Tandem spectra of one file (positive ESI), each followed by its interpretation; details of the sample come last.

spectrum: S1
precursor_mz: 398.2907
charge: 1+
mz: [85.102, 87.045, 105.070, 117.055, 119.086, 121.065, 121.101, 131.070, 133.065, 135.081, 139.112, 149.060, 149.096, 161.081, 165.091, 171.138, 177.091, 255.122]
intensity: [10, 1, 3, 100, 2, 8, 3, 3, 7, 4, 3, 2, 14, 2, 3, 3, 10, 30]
annotation: ["C6H13+", null, null, "C5H9O3+", null, "C8H9O+", null, null, "C9H9O+", "C9H11O+", null, null, "C10H13O+", null, null, null, "C11H13O2+", "C13H19O5+"]
Annotation: C22H40NO5+; most likely C22H36O5 as [M+NH4]+. No structure assigned. Likely class: Phenol ethers. RT = 6.2 min

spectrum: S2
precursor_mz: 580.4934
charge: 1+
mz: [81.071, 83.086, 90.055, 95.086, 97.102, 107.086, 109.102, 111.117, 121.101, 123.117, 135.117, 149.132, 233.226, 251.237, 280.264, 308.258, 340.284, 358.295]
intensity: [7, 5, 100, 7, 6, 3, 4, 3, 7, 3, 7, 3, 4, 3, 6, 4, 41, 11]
annotation: ["C6H9+", "C6H11+", "C3H8NO2+", "C7H11+", "C7H13+", null, "C8H13+", null, "C9H13+", null, "C10H15+", null, "C17H29+", null, "C18H34NO+", null, "C20H38NO3+", "C20H40NO4+"]
Annotation: C35H66NO5+; most likely C35H65NO5 as [M+H]+. No structure assigned. Likely class: Carboxylic acids and derivatives. RT = 6.2 min.
Possible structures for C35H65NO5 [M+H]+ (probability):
  COC(=O)CNC(=O)CC(CCCCCCCCCCCC(C)C)OC(=O)CCC=CCCCCCCCC(C)C (46%)
  other (54%)

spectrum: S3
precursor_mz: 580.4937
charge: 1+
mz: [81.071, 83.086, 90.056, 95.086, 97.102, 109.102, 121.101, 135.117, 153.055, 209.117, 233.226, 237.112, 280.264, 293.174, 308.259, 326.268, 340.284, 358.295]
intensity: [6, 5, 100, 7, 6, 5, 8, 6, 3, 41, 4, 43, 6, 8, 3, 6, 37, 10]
annotation: ["C6H9+", "C6H11+", "C3H8NO2+", "C7H11+", "C7H13+", "C8H13+", "C9H13+", "C10H15+", null, "C12H17O3+", null, "C13H17O4+", "C18H34NO+", "C17H25O4+", null, "C19H36NO3+", "C20H38NO3+", "C20H40NO4+"]
Annotation: C35H66NO5+; most likely C35H65NO5 as [M+H]+. No structure assigned. Likely class: Carboxylic acids and derivatives. RT = 6.7 min.
Possible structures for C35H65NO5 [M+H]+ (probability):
  COC(=O)CNC(=O)CC(CCCCCCCCCCCC(C)C)OC(=O)CCC=CCCCCCCCC(C)C (20%)
  other (80%)

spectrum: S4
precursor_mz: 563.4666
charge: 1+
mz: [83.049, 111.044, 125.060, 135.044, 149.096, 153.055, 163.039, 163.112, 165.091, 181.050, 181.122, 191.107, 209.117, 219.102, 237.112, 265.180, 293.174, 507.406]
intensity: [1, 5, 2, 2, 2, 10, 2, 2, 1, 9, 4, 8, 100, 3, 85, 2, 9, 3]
annotation: [null, "C6H7O2+", null, null, null, "C8H9O3+", null, null, null, "C9H9O4+", null, "C12H15O2+", "C12H17O3+", null, "C13H17O4+", null, "C17H25O4+", null]
Annotation: C35H63O5+; most likely C35H62O5 as [M+H]+. No structure assigned. RT = 6.7 min

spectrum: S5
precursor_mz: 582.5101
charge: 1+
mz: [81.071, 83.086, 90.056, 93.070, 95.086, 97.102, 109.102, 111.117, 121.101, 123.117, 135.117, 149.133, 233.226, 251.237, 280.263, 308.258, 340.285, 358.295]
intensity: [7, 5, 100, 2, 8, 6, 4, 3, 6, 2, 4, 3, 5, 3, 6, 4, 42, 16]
annotation: ["C6H9+", "C6H11+", "C3H8NO2+", null, "C7H11+", "C7H13+", null, null, "C9H13+", null, "C10H15+", null, "C17H29+", null, "C18H34NO+", null, "C20H38NO3+", "C20H40NO4+"]
Annotation: C35H68NO5+; most likely C35H67NO5 as [M+H]+. No structure assigned. Likely class: Carboxylic acids and derivatives. RT = 7.9 min.
Possible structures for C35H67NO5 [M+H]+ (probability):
  COC(=O)CNC(=O)CC(CCCCCCCCCCCC(C)C)OC(=O)CCCCCCCCCCCC(C)C (in silico) (20%)
  other (80%)

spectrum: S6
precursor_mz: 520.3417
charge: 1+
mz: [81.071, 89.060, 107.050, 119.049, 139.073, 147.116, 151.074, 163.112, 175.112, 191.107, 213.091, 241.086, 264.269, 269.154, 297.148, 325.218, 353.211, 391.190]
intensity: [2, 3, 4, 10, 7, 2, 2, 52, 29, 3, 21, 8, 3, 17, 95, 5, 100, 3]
annotation: [null, null, null, "C8H7O+", null, null, null, "C11H15O+", "C12H15O+", null, "C14H13O2+", "C15H13O3+", null, "C18H21O2+", "C19H21O3+", "C22H29O2+", "C23H29O3+", null]
Annotation: C33H46NO4+; most likely C33H42O4 as [M+NH4]+. No structure assigned. RT = 6.3 min

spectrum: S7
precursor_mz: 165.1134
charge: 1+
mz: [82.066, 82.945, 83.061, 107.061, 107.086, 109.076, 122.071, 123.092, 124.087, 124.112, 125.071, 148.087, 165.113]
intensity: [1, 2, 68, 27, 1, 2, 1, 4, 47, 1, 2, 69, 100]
annotation: [null, null, "C4H7N2+ (loss of C4H6N2)", "C6H7N2+ (loss of C2H6N2)", null, null, null, "C7H11N2+ (loss of CH2N2)", "C6H10N3+ (loss of C2H3N)", null, null, "C8H10N3+ (loss of NH3)", "C8H13N4+ (precursor)"]
Annotation: Ion formula C8H13N4+; adduct and structure open. RT = 8.0 min

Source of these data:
MS platform: Q Exactive
Preparation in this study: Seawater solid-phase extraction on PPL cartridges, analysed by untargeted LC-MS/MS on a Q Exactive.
This injection: run type: pooled QC; method: after instrument restart
Dataset: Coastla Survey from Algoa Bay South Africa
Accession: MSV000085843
